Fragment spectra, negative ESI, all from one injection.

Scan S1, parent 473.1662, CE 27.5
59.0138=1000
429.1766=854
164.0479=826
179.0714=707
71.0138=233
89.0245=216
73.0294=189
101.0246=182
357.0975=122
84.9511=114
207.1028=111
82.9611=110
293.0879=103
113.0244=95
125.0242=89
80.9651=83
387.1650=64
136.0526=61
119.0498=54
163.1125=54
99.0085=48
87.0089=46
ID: Ion C21H29O12-, likely [M-H]- of C21H30O12; structure open. (p = 0.99).
Ranked candidates for C21H30O12 [M-H]-: COc1cc(C=CCO)ccc1OC1OC(COC2OCC(O)(CO)C2O)C(O)C(O)C1O, p=5%; C=CCc1cc(OC)c(O)c(OC2OC(COC3OCC(O)(CO)C3O)C(O)C(O)C2O)c1, p=4%; CCC(=O)c1ccc(OC)c(OC2OC(COC3OCC(O)(CO)C3O)C(O)C(O)C2O)c1, p=4%; something else, p=87%
Fragment ions: 59.0138 = C2H3O2-; 71.0138 = C3H3O2-; 73.0294 = C3H5O2-; 87.0089 = C3H3O3-; 89.0245 = C3H5O3-; 99.0085 = C4H3O3-; 101.0246 = C4H5O3-; 113.0244 = C5H5O3-; 119.0498 = C8H7O-; 125.0242 = C6H5O3-; 163.1125 = C11H15O-; 164.0479 = C9H8O3-•; 179.0714 = C10H11O3-; 207.1028 = C12H15O3-; 293.0879 = C11H17O9-; 429.1766 = C20H29O10-

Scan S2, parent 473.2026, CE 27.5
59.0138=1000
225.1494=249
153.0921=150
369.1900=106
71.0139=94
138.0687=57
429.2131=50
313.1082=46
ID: Ion C22H33O11-, likely [M-H]- of C22H34O11; structure open. (p = 0.93).
Fragment ions: 59.0138 = C2H3O2-; 71.0139 = C3H3O2-; 153.0921 = C9H13O2-; 225.1494 = C13H21O3-; 429.2131 = C21H33O9-

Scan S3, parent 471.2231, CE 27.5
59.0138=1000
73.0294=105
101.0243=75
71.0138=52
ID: Best formula C23H36O10 as [M-H]-; not identified further.
Fragment ions: 59.0138 = C2H3O2-; 71.0138 = C3H3O2-; 73.0294 = C3H5O2-; 101.0243 = C4H5O3-

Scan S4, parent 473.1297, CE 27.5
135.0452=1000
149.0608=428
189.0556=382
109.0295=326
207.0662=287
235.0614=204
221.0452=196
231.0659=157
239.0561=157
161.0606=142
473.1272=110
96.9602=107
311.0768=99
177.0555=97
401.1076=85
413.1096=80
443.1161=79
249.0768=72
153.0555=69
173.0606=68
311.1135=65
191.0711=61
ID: Ion C20H25O13-, likely [M-H]- of C20H26O13; structure open. (p = 0.95).
Fragment ions: 109.0295 = C6H5O2-; 135.0452 = C8H7O2-; 149.0608 = C9H9O2-; 153.0555 = C8H9O3-; 161.0606 = C10H9O2-; 173.0606 = C11H9O2-; 177.0555 = C10H9O3-; 189.0556 = C11H9O3-; 191.0711 = C11H11O3-; 207.0662 = C11H11O4-; 235.0614 = C12H11O5-; 239.0561 = C11H11O6-; 249.0768 = C13H13O5-; 413.1096 = C18H21O11-; 473.1272 = C20H25O13- (precursor)

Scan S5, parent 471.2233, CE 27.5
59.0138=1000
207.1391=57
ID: Formula C23H36O10 ([M-H]-), rings plus double bonds: 6. No structure assigned.
Fragment ions: 59.0138 = C2H3O2-; 207.1391 = C13H19O2-

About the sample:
Species named by the depositors: Boehmeria nivea
Acquired on: Q Exactive
Study: Reference metabolome of Boehmeria nivea, several tissues, redundant spectra removed
